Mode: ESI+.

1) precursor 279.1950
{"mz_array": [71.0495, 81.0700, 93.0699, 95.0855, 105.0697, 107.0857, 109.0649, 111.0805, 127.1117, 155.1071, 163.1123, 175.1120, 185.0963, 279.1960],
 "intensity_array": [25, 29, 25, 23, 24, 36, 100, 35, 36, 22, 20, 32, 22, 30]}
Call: Ion formula C17H27O3+; adduct and structure open. tR 3.9 min.
Peak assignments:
71.0495 C4H7O+
81.0700 C6H9+
93.0699 C7H9+
95.0855 C7H11+
105.0697 C8H9+
107.0857 C8H11+
109.0649 C7H9O+
111.0805 C7H11O+
127.1117 C8H15O+
155.1071 C9H15O2+
163.1123 C11H15O+
175.1120 C12H15O+
279.1960 C17H27O3+ (precursor)

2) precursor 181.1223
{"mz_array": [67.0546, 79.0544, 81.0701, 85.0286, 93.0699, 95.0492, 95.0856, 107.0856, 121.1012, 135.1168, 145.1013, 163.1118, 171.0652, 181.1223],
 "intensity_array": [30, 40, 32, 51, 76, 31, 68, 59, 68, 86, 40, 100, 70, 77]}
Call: Likely formula C11H16O2 ([M+H]+, ion C11H17O2+). tR 3.9 min.
Chance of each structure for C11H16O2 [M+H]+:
Dihydroactinidiolide, CC1(C)CCCC2(C)OC(=O)C=C12 (0.44)
2-cyclohexyl-2,3-dihydropyran-6-one, O=C1C=CCC(C2CCCCC2)O1 (0.03)
something else (0.53)
Peak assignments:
67.0546 C5H7+
79.0544 C6H7+
81.0701 C6H9+
85.0286 C4H5O2+ (C7H12 lost)
93.0699 C7H9+ (C4H8O2 lost)
95.0492 C6H7O+ (C5H10O lost)
95.0856 C7H11+ (C4H6O2 lost)
107.0856 C8H11+ (C3H6O2 lost)
121.1012 C9H13+ (C2H4O2 lost)
135.1168 C10H15+ (CH2O2 lost)
145.1013 C11H13+ (2 H2O lost)
163.1118 C11H15O+ (H2O lost)
181.1223 C11H17O2+ (precursor)

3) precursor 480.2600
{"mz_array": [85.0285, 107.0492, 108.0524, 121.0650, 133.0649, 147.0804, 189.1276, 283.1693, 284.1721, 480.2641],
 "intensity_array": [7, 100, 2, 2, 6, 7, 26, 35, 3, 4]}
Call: Putatively 2-[1,7-bis(4-hydroxyphenyl)heptan-3-yloxy]-6-(hydroxymethyl)oxane-3,4,5-triol (C25H34O8, [M+NH4]+): OCC1OC(OC(CCCCc2ccc(O)cc2)CCc2ccc(O)cc2)C(O)C(O)C1O A positional isomer or stereoisomer could give the same spectrum. Class: Diarylheptanoids. tR 3.9 min.
Peak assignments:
85.0285 C4H5O2+
107.0492 C7H7O+
121.0650 C8H9O+
133.0649 C9H9O+
147.0804 C10H11O+
189.1276 C13H17O+
283.1693 C19H23O2+
480.2641 C25H38NO8+ (precursor)

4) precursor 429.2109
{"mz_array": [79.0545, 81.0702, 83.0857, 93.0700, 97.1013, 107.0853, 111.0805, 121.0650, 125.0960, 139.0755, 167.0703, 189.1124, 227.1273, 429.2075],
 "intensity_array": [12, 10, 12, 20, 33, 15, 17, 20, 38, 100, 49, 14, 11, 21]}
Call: Ion formula C21H33O9+; adduct and structure open. tR 4.1 min.
Peak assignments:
79.0545 C6H7+
81.0702 C6H9+
83.0857 C6H11+
93.0700 C7H9+
97.1013 C7H13+
107.0853 C8H11+
111.0805 C7H11O+
121.0650 C8H9O+
125.0960 C8H13O+
139.0755 C8H11O2+
167.0703 C9H11O3+
189.1124 C9H17O4+
227.1273 C12H19O4+
429.2075 C21H33O9+ (precursor)

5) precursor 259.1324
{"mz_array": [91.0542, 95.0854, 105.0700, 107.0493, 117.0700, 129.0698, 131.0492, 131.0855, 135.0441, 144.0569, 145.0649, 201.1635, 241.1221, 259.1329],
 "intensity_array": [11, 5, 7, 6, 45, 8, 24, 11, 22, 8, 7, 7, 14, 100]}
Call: Ion formula C16H19O3+; adduct and structure open. tR 4.1 min.
Peak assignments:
91.0542 C7H7+
95.0854 C7H11+
105.0700 C8H9+
107.0493 C7H7O+
117.0700 C9H9+
129.0698 C10H9+
131.0492 C9H7O+
131.0855 C10H11+
135.0441 C8H7O2+
144.0569 C10H8O+•
145.0649 C10H9O+
241.1221 C16H17O2+ (H2O lost)
259.1329 C16H19O3+ (precursor)

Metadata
Mass spectrometer: Q Exactive
Sample: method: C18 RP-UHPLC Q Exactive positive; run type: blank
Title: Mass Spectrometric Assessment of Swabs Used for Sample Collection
